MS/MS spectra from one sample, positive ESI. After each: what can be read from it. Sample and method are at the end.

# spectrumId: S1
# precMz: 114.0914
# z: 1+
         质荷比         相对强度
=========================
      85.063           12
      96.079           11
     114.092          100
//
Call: Likely formula C6H11NO ([M+H]+, ion C6H12NO+). (p = 0.93). Observed at 113 s.
Annotated peaks: 85.063 = C5H9O+ (CH3N lost); 96.079 = C6H10N+ (H2O lost); 114.092 = C6H12NO+ (precursor)

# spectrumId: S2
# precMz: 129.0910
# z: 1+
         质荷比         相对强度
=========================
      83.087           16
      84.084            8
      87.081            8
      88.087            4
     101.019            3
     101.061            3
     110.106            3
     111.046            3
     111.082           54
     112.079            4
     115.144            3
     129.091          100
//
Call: Composition C7H13O2+; not identified further. (p = 0.92). Observed at 148 s.
Annotated peaks: 83.087 = C6H11+ (CH2O2 lost); 87.081 = C5H11O+ (C2H2O lost); 101.061 = C5H9O2+ (C2H4 lost); 111.082 = C7H11O+ (H2O lost); 129.091 = C7H13O2+ (precursor)

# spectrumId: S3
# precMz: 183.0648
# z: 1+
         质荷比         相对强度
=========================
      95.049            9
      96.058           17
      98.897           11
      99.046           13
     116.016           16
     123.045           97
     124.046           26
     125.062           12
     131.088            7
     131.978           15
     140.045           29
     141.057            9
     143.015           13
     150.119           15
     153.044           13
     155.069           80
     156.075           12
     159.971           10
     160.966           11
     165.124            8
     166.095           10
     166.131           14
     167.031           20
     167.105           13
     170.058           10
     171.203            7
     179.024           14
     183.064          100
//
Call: Likely formula C9H10O4 ([M+H]+, ion C9H11O4+). (p = 0.90). Observed at 159 s.
Annotated peaks: 95.049 = C6H7O+ (C3H4O3 lost); 99.046 = C5H7O2+ (C4H4O2 lost); 123.045 = C7H7O2+ (C2H4O2 lost); 155.069 = C8H11O3+ (CO lost); 183.064 = C9H11O4+ (precursor)
Possible structures for C9H10O4 [M+H]+ (probability): Syringaldehyde, COc1cc(C=O)cc(OC)c1O (0.24); 1,6-dioxaspiro[4.4]nona-2,8-dien-4-yl acetate, CC(=O)OC1C=COC12C=CCO2 (0.08); COC1=C(OC)C2OC2(C=O)C=C1 (0.06); something else (0.62)

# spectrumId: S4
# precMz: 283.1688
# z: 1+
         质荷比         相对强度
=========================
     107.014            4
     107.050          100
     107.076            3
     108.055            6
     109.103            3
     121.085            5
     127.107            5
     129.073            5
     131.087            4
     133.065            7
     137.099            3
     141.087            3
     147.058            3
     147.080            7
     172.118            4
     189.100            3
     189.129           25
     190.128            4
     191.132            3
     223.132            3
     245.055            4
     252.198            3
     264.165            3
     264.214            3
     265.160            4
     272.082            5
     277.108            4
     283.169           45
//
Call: Composition C19H23O2+; not identified further. (p = 1.00). Observed at 261 s.
Annotated peaks: 107.050 = C7H7O+ (C12H16O lost); 131.087 = C10H11+ (C9H12O2 lost); 133.065 = C9H9O+ (C10H14O lost); 147.080 = C10H11O+ (C9H12O lost); 189.129 = C13H17O+ (C6H6O lost); 265.160 = C19H21O+ (H2O lost); 283.169 = C19H23O2+ (precursor)
Possible structures for C19H24O3 [M+H-H2O]+ (probability): Centrolobol, Oc1ccc(CCCCC(O)CCc2ccc(O)cc2)cc1 (0.10); something else (0.90)

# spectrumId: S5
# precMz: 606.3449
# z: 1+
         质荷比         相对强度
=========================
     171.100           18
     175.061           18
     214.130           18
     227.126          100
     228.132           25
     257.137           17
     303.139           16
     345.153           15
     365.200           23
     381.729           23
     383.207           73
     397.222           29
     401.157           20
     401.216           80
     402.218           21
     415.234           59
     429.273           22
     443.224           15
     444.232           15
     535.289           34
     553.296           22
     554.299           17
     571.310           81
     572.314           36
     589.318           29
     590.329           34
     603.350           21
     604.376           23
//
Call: Composition C29H52NO12+; not identified further. (p = 0.98). Observed at 302 s.
Annotated peaks: 171.100 = C9H15O3+; 175.061 = C7H11O5+; 227.126 = C12H19O4+; 257.137 = C13H21O5+; 303.139 = C21H19O2+; 345.153 = C16H25O8+; 383.207 = C20H31O7+; 397.222 = C21H33O7+; 401.216 = C20H33O8+; 415.234 = C21H35O8+ (C8H17NO4 lost); 443.224 = C22H35O9+ (C7H17NO3 lost); 535.289 = C29H43O9+ (H9NO3 lost); 553.296 = C29H45O10+ (2 H2O + NH3 lost); 554.299 = C28H44NO10+ (CH8O2 lost); 571.310 = C29H47O11+ (H2O + NH3 lost); 589.318 = C29H49O12+ (NH3 lost)

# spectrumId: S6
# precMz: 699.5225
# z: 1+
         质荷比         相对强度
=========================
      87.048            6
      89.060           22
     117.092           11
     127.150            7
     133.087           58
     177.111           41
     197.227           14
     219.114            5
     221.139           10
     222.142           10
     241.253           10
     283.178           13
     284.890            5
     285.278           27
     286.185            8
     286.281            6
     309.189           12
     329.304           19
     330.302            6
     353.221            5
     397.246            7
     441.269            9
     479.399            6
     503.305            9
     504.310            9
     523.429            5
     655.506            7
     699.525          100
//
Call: Likely formula C36H74O12 ([M+H]+, ion C36H75O12+). (p = 0.91). Observed at 434 s.
Annotated peaks: 89.060 = C4H9O2+; 117.092 = C6H13O2+; 133.087 = C6H13O3+; 177.111 = C8H17O4+; 197.227 = C14H29+; 219.114 = C17H15+; 221.139 = C10H21O5+; 241.253 = C16H33O+; 283.178 = C12H27O7+; 285.278 = C18H37O2+; 309.189 = C14H29O7+; 329.304 = C20H41O3+; 353.221 = C16H33O8+; 397.246 = C18H37O9+; 441.269 = C20H41O10+; 479.399 = C26H55O7+; 503.305 = C22H47O12+ (C14H28 lost); 655.506 = C34H71O11+ (C2H4O lost); 699.525 = C36H75O12+ (precursor)
Possible structures for C36H74O12 [M+H]+ (probability): CCCCCCCCCCCCCCOCCOCCOCCOCCOCCOCCOCCOCCOCCOCCOCCO (0.47); something else (0.53)

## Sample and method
Organism or sample type: Homo sapiens
Mass spectrometer: maXis
Sample: clinical group: healthy; material: skin swab, armpit; time: Week 9; method: reverse phase C18, positive ESI, Maxis Impact II
Study: Lululemon clothes study
